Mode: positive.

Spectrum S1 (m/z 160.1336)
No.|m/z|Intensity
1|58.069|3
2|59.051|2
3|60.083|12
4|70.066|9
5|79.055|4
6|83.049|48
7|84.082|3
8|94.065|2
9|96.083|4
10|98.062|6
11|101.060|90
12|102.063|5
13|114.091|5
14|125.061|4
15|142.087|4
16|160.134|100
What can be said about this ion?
Fragments: 101.060 C5H9O2+, 83.049 C5H7O+, 70.066 C4H8N+. Composition C8H18NO2+; not identified further. RT = 15 s

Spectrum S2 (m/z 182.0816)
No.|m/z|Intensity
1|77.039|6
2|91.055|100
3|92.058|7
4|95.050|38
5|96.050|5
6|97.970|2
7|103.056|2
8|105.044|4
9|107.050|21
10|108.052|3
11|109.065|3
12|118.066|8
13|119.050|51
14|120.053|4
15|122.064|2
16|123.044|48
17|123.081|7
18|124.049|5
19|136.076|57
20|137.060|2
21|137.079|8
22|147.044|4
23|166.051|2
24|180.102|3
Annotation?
Assigned ions: 136.076 C8H10NO+, 119.050 C8H7O+, 91.055 C7H7+. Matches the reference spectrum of Tyrosine. Formula C9H11NO3, ion [M+H]+, structure NC(Cc1ccc(O)cc1)C(=O)O. RT = 21 s

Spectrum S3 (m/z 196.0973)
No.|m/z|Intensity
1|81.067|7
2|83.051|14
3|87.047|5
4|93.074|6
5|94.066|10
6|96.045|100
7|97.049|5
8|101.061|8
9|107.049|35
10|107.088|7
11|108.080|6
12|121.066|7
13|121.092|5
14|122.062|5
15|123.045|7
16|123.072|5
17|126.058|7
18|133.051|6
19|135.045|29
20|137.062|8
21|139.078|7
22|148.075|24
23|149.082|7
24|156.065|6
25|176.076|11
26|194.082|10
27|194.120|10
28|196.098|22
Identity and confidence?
Composition C10H14NO3+; not identified further. RT = 24 s

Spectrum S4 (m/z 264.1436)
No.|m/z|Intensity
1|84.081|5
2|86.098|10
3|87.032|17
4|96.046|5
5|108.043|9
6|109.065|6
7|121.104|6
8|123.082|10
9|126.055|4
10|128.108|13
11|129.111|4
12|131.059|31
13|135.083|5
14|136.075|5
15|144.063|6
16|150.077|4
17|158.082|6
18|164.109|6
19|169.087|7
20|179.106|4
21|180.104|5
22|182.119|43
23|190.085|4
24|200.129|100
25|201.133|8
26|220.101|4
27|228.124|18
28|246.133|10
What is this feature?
Fragment formulas: 228.124 C11H18NO4+, 200.129 C10H18NO3+, 182.119 C10H16NO2+, 128.108 C7H14NO+. Ion C11H22NO6+, likely [M+H]+ of C11H21NO6; structure open. Class: Carboxylic acids and derivatives. RT = 25 s.
Chance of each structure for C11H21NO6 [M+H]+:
- CC(C)CC(NCC(=O)C(O)C(O)CO)C(=O)O, p=0.19
- CC(C)CC(NCC1(O)OCC(O)C1O)C(=O)O (in silico), p=0.16
- something else, p=0.65

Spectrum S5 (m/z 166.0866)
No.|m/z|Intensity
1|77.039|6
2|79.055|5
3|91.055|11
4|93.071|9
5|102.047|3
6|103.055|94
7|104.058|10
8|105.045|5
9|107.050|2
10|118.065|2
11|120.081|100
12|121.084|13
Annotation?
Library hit: Phenylalanine; C9H11NO2; [M+H]+; c1ccccc1CC(N)C(=O)O. Compound class: Organic acids and derivatives / Carboxylic acids and derivatives. RT = 28 s

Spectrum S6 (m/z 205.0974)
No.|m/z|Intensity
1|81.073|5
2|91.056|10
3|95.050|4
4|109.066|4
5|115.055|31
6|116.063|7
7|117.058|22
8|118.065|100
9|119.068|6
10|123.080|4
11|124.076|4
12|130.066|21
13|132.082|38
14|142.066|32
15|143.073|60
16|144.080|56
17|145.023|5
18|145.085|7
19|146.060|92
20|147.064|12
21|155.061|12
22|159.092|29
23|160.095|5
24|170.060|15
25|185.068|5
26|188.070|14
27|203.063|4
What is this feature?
Main product ions: 146.060 C9H8NO+, 118.065 C8H8N+. [M+H]+ of Tryptophan (C11H12N2O2); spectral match. NC(Cc1c[nH]c2ccccc12)C(=O)O. Belongs to Organoheterocyclic compounds > Indoles and derivatives. RT = 55 s

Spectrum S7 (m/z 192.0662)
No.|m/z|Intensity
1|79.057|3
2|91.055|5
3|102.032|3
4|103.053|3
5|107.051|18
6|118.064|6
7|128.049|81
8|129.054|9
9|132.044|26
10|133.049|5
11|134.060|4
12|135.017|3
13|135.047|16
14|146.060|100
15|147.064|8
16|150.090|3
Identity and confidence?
C10H9NO3, [M+H]+: (2-oxo-2,3-dihydro-1H-indol-3-yl)acetic acid or an isomer (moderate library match). O=C(O)CC1C(O)=Nc2ccccc21. Class: Organoheterocyclic compounds / Indoles and derivatives. RT = 175 s

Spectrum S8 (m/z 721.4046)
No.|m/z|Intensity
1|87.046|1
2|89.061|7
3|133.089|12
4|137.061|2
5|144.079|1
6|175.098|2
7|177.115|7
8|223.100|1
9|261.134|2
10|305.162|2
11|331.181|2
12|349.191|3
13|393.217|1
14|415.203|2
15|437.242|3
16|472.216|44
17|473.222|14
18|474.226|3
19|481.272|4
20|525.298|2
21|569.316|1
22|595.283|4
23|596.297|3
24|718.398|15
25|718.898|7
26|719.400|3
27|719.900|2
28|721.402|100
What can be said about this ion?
Not annotated. RT = 271 s

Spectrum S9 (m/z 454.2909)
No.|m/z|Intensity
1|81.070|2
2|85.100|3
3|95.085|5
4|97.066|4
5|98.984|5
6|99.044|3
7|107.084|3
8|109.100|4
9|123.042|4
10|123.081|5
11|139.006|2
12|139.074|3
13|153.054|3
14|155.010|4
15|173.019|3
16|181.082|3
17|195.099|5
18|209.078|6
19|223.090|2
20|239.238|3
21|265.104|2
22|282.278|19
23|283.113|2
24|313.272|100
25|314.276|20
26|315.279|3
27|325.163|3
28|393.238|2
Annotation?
[M+H]+ of LPE 16:0, C21H44NO7P (rule-based lipid annotation). RT = 417 s

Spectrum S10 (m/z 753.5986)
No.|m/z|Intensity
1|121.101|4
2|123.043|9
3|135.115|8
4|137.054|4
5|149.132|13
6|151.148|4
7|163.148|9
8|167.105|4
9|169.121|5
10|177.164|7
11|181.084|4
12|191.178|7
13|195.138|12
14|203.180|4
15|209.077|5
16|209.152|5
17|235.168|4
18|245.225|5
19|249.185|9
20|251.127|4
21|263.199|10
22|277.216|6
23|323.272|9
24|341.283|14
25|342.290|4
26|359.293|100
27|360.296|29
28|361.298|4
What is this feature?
Peaks explained: 359.293 C24H39O2+, 341.283 C24H37O+, 195.138 C12H19O2+, 149.132 C11H17+. Composition C48H81O6+; not identified further. RT = 444 s

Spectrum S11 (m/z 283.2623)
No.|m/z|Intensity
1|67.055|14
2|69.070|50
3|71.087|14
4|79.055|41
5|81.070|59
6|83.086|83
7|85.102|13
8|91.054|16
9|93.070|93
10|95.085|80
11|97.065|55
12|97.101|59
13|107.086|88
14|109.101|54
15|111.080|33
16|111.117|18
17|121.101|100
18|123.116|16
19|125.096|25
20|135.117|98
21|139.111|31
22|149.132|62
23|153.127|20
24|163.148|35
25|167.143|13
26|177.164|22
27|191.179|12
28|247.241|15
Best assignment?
Composition C18H35O2+; not identified further. Class: Fatty Acyls. RT = 456 s

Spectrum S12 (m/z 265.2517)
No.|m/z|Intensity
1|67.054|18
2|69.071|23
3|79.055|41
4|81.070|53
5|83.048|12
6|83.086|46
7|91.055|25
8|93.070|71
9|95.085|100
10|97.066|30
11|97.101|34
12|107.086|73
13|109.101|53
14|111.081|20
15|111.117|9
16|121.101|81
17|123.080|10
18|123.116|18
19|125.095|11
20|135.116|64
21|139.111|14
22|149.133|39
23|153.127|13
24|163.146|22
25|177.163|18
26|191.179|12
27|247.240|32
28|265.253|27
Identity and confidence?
Composition C18H33O+; not identified further. RT = 457 s

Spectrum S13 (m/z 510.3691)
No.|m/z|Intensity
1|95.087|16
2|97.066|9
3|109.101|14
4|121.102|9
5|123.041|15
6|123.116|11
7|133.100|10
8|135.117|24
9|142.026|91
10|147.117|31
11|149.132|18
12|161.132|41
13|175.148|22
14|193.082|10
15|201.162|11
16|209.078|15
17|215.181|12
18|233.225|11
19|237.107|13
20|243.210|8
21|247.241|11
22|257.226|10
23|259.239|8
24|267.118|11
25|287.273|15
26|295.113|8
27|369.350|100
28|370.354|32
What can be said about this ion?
Level 3: C29H52NO4P | [M+H]+ | CC(C)CCCC(C)C1CCC2C3CC=C4CC(OP(=O)(O)OCCN)CCC4(C)C3CCC12C or isomer. RT = 495 s

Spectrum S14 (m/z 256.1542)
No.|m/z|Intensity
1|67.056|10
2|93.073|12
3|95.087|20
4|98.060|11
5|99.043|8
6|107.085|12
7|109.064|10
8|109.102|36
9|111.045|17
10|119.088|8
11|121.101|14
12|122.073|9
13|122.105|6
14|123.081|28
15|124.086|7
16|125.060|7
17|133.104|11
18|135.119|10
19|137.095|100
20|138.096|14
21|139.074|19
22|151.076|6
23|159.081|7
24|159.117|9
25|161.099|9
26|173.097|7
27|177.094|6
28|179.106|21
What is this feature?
Composition C13H22NO4+; not identified further. RT = 555 s

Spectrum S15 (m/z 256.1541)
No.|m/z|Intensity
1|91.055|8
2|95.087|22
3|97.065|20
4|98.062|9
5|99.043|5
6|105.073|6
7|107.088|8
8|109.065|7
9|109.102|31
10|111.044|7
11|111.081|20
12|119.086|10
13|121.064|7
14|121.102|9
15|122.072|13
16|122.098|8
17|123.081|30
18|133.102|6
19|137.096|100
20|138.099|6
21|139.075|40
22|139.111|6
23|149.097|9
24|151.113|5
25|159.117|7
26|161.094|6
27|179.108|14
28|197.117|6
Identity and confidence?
Fragment formulas: 139.075 C8H11O2+, 137.096 C9H13O+. Composition C13H22NO4+; not identified further. RT = 599 s

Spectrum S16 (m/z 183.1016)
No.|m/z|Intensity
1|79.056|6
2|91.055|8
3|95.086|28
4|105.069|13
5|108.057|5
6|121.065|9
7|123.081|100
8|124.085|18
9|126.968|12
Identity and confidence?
Fragment formulas: 105.069 C8H9+, 95.086 C7H11+. Composition C10H15O3+; not identified further. RT = 615 s

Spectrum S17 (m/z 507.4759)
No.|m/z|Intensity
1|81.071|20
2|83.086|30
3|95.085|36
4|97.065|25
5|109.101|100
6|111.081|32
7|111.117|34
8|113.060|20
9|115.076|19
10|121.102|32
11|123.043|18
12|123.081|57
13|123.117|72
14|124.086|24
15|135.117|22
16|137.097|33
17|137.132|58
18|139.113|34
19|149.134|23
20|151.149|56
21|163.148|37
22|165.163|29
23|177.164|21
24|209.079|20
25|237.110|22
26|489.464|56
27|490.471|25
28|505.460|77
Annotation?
Ion C33H63O3+; neutral C33H62O3, RDBE 3; structure open. RT = 623 s

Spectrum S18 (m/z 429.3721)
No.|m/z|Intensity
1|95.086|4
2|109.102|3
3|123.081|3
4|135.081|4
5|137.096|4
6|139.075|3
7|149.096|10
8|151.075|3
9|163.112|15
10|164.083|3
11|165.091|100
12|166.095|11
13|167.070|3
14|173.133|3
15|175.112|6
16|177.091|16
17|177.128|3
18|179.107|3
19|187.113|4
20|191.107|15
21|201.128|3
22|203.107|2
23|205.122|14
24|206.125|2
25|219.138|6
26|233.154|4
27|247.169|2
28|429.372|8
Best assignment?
Peaks explained: 205.122 C13H17O2+, 191.107 C12H15O2+, 177.091 C11H13O2+, 165.091 C10H13O2+, 163.112 C11H15O+, 149.096 C10H13O+. Composition C29H49O2+; not identified further. Class: Prenol lipids. RT = 633 s.
Chance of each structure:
- Cc1c(C)c2c(c(C)c1O)C=CC(C)(CCCC(C)CCCC(C)CCCC(C)C)O2 as [M+H]+, p=0.12
- Tocopherylquinone, CC1=C(C)C(=O)C(CCC(C)(O)CCCC(C)CCCC(C)CCCC(C)C)=C(C)C1=O as [M+H-H2O]+, p=0.09
- Cc1c(C)c2c(c(C)c1O)CCC(C)(CCCC(C)CCCC(C)CCCC(C)(C)O)O2 as [M+H-H2O]+, p=0.04
- 13-hydroxy-alpha-tocopherol, Cc1c(C)c2c(c(C)c1O)CCC(C)(CCCC(C)CCCC(C)CCCC(C)CO)O2 as [M+H-H2O]+, p=0.03
- something else, p=0.72

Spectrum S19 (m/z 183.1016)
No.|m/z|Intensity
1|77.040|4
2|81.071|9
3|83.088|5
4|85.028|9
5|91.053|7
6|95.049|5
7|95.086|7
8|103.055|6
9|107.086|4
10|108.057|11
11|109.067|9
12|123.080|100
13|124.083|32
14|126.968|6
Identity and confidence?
Composition C10H15O3+; not identified further. RT = 646 s

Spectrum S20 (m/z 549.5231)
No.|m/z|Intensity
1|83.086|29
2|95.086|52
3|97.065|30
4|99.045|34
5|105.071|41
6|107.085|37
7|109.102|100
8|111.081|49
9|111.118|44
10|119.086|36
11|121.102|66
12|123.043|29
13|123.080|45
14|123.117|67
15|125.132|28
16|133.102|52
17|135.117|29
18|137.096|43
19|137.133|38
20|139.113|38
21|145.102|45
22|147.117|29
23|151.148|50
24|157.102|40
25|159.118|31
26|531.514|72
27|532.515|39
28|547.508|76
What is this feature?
Assigned ions: 531.514 C36H67O2+, 123.117 C9H15+, 109.102 C8H13+. Formula only (level 4): ion C36H69O3+; adduct uncertain. RT = 656 s

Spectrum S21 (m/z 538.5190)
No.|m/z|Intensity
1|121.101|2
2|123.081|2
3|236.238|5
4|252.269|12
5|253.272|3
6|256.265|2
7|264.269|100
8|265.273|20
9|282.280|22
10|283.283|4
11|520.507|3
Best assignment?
Assigned ions: 282.280 C18H36NO+, 264.269 C18H34N+, 252.269 C17H34N+, 236.238 C16H30N+. ceramide; Cer 18:1;O2/16:0; C34H67NO3; [M+H]+. RT = 673 s

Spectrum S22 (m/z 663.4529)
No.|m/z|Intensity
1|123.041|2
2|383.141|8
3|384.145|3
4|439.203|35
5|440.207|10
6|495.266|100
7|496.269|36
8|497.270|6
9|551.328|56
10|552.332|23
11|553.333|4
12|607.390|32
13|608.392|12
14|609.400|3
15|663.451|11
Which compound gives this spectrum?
[M+H]+ of Tris(2,4-di-tert-butylphenyl)phosphate (C42H63O4P); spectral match. CC(C)(C)c1ccc(OP(=O)(Oc2ccc(C(C)(C)C)cc2C(C)(C)C)Oc2ccc(C(C)(C)C)cc2C(C)(C)C)c(C(C)(C)C)c1. Class: Organic acids and derivatives / Organic phosphoric acids and derivatives. RT = 690 s

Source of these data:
Source given for the study: Homo sapiens
MS platform: maXis
Study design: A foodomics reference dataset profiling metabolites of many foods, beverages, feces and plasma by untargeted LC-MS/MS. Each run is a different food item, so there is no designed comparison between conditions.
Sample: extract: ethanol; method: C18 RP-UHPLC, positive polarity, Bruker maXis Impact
Study: CIAO C18-LC-MS/MS Positive Polarity
